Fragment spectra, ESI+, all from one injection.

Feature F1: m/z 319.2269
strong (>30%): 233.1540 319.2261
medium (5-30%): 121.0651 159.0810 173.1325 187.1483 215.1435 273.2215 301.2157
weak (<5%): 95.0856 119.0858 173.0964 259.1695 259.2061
The ion is C20H31O3+. Confidence 1.00. Eluted at 9.8 min.
Peak assignments: 121.0651 C8H9O+ (loss of C12H22O2) | 159.0810 C11H11O+ (loss of C9H20O2) | 173.1325 C13H17+ (loss of C7H14O3) | 187.1483 C14H19+ (loss of C6H12O3) | 215.1435 C15H19O+ (loss of C5H12O2) | 233.1540 C15H21O2+ (loss of C5H10O) | 273.2215 C19H29O+ (loss of CH2O2) | 301.2157 C20H29O2+ (loss of H2O) | 319.2261 C20H31O3+ precursor

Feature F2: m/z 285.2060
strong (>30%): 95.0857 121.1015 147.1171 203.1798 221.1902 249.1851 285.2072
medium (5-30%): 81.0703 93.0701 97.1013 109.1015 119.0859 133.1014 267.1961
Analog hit: FA 18:2;O3 | [M+H-H2O]+ | delta -26.0157 | -C2H2. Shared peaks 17, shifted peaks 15. That gives C16H29O4+. The formula is firmer than the structure. Eluted at 9.8 min.
Peak assignments: 81.0703 C6H9+ | 93.0701 C7H9+ (loss of C9H20O4) | 95.0857 C7H11+ (loss of C9H18O4) | 97.1013 C7H13+ (loss of C9H16O4) | 109.1015 C8H13+ (loss of C8H16O4) | 119.0859 C9H11+ (loss of C7H18O4) | 121.1015 C9H13+ (loss of C7H16O4) | 133.1014 C10H13+ (loss of C6H16O4) | 147.1171 C11H15+ (loss of C5H14O4) | 203.1798 C15H23+ (loss of CH6O4) | 249.1851 C16H25O2+ (loss of 2 H2O) | 267.1961 C16H27O3+ (loss of H2O) | 285.2072 C16H29O4+ precursor

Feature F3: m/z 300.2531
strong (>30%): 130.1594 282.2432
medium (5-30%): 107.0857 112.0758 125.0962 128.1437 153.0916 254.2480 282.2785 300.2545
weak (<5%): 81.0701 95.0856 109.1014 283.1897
Ion C17H34NO3+, likely [M+H]+ of C17H33NO3; structure open. Confidence 0.96. Eluted at 9.8 min.
Peak assignments: 95.0856 C7H11+ | 107.0857 C8H11+ (loss of C9H23NO3) | 112.0758 C6H10NO+ (loss of C11H24O2) | 125.0962 C8H13O+ (loss of C9H21NO2) | 128.1437 C8H18N+ (loss of C9H16O3) | 130.1594 C8H20N+ (loss of C9H14O3) | 153.0916 C9H13O2+ (loss of C8H21NO) | 254.2480 C16H32NO+ (loss of CH2O2) | 282.2432 C17H32NO2+ (loss of H2O) | 300.2545 C17H34NO3+ precursor
Structure candidates for C17H33NO3 [M+H]+, most likely first: 9-(octylamino)-9-oxononanoic acid, CCCCCCCCNC(=O)CCCCCCCC(=O)O, p=30% | CCCCN(CCCC)C(=O)CCCCCCCC(=O)O (in silico), p=9% | not listed, p=61%

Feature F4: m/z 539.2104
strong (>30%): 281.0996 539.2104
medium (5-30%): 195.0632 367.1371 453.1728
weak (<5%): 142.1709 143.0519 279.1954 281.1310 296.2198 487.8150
The ion is C24H36NaO12+. Confidence 1.00. Eluted at 9.8 min.
Peak assignments: 195.0632 C8H12NaO4+ | 281.0996 C12H18NaO6+ | 367.1371 C16H24NaO8+ (loss of C8H12O4) | 453.1728 C20H30NaO10+ (loss of C4H6O2) | 539.2104 C24H36NaO12+ precursor

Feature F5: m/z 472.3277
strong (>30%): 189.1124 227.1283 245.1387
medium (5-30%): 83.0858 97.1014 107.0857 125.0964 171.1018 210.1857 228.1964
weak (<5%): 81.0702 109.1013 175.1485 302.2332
Best ion formula, uncertain: C25H46NO7+. Confidence 0.53. Eluted at 9.9 min.
Peak assignments: 83.0858 C6H11+ | 97.1014 C7H13+ | 107.0857 C8H11+ | 125.0964 C8H13O+ | 171.1018 C9H15O3+ | 189.1124 C9H17O4+ | 210.1857 C13H24NO+ | 227.1283 C12H19O4+ | 228.1964 C13H26NO2+ | 245.1387 C12H21O5+

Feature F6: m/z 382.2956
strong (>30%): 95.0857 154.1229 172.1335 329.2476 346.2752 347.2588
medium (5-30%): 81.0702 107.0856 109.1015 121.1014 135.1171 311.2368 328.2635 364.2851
The ion is C22H40NO4+. Confidence 1.00. Eluted at 9.9 min.
Peak assignments: 81.0702 C6H9+ | 95.0857 C7H11+ | 107.0856 C8H11+ | 109.1015 C8H13+ | 121.1014 C9H13+ | 135.1171 C10H15+ | 154.1229 C9H16NO+ | 172.1335 C9H18NO2+ | 311.2368 C22H31O+ (loss of H9NO3) | 328.2635 C22H34NO+ (loss of 3 H2O) | 329.2476 C22H33O2+ (loss of 2 H2O + NH3) | 346.2752 C22H36NO2+ (loss of 2 H2O) | 347.2588 C22H35O3+ (loss of H2O + NH3) | 364.2851 C22H38NO3+ (loss of H2O)

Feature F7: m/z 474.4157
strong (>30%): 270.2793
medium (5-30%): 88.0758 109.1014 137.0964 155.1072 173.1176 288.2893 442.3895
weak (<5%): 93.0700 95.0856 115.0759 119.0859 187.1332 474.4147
Best ion formula, uncertain: C27H56NO5+. Class: Fatty Acyls. Confidence 0.80. Eluted at 9.9 min.
Peak assignments: 88.0758 C4H10NO+ | 109.1014 C8H13+ | 119.0859 C9H11+ | 137.0964 C9H13O+ | 155.1072 C9H15O2+ | 173.1176 C9H17O3+ | 270.2793 C17H36NO+ | 288.2893 C17H38NO2+ (loss of C10H18O3) | 442.3895 C26H52NO4+ (loss of CH4O) | 474.4147 C27H56NO5+ precursor

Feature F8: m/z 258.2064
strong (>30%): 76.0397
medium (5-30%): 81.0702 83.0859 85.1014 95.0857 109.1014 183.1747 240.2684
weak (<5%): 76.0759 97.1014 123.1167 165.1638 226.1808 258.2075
Formula C14H27NO3, ion [M+H]+. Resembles N-Lauroylglycine (C(NC(=O)CCCCCCCCCCC)C(=O)O) but not peak for peak; possibly an isomer. Chain, branch and double-bond positions are not determined. Eluted at 9.9 min.
Peak assignments: 76.0397 C2H6NO2+ (loss of C12H22O) | 81.0702 C6H9+ (loss of C8H19NO3) | 83.0859 C6H11+ (loss of C8H17NO3) | 85.1014 C6H13+ (loss of C8H15NO3) | 95.0857 C7H11+ (loss of C7H17NO3) | 97.1014 C7H13+ (loss of C7H15NO3) | 109.1014 C8H13+ (loss of C6H15NO3) | 123.1167 C9H15+ (loss of C5H13NO3) | 165.1638 C12H21+ (loss of C2H7NO3) | 183.1747 C12H23O+ (loss of C2H5NO2) | 258.2075 C14H28NO3+ precursor

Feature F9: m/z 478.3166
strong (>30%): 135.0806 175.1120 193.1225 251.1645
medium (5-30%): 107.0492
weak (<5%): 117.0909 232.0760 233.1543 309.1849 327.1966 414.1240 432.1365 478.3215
The ion is C27H44NO6+. Confidence 1.00. Eluted at 9.9 min.
Peak assignments: 107.0492 C7H7O+ | 135.0806 C9H11O+ | 175.1120 C12H15O+ | 193.1225 C12H17O2+ | 251.1645 C15H23O3+ | 478.3215 C27H44NO6+ precursor

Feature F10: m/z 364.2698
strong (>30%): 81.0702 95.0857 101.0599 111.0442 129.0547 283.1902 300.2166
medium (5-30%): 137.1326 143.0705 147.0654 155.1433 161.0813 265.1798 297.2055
The ion is C18H38NO6+. Confidence 0.98. Eluted at 10.0 min.
Peak assignments: 81.0702 C6H9+ | 95.0857 C7H11+ | 101.0599 C5H9O2+ | 111.0442 C6H7O2+ | 129.0547 C6H9O3+ | 137.1326 C10H17+ | 143.0705 C7H11O3+ | 147.0654 C6H11O4+ | 155.1433 C10H19O+ | 161.0813 C7H13O4+ | 265.1798 C16H25O3+ (loss of C2H13NO3) | 283.1902 C16H27O4+ (loss of C2H11NO2) | 297.2055 C17H29O4+ (loss of CH9NO2) | 300.2166 C16H30NO4+ (loss of C2H8O2)

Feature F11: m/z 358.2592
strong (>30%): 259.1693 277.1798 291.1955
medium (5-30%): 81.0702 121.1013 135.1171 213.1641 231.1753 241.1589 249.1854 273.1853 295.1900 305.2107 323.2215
The ion is C19H36NO5+. Confidence 1.00. Eluted at 10.0 min.
Peak assignments: 81.0702 C6H9+ | 121.1013 C9H13+ | 135.1171 C10H15+ | 213.1641 C16H21+ (loss of C3H15NO5) | 231.1753 C16H23O+ (loss of C3H13NO4) | 241.1589 C17H21O+ (loss of C2H15NO4) | 249.1854 C16H25O2+ (loss of C3H11NO3) | 259.1693 C17H23O2+ (loss of C2H13NO3) | 273.1853 C18H25O2+ (loss of CH11NO3) | 277.1798 C17H25O3+ (loss of C2H11NO2) | 291.1955 C18H27O3+ (loss of CH9NO2) | 295.1900 C17H27O4+ (loss of C2H9NO) | 305.2107 C19H29O3+ (loss of 2 H2O + NH3) | 323.2215 C19H31O4+ (loss of H2O + NH3)

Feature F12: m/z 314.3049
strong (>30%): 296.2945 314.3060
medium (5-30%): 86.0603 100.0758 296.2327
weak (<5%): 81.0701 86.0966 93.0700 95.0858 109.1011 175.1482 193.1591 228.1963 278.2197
Ion C19H40NO2+, likely [M+H]+ of C19H39NO2; structure open. Confidence 0.88. Eluted at 10.0 min.
Peak assignments: 86.0603 C4H8NO+ | 100.0758 C5H10NO+ | 228.1963 C13H26NO2+ (loss of C6H14) | 296.2945 C19H38NO+ (loss of H2O) | 314.3060 C19H40NO2+ precursor

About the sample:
MS platform: Q-Exactive
Study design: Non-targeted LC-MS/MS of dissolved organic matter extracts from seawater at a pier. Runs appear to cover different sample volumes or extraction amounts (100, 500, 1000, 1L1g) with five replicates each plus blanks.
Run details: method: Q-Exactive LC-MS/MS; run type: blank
Title: DOM Scripps Pier - 02162016
Keywords: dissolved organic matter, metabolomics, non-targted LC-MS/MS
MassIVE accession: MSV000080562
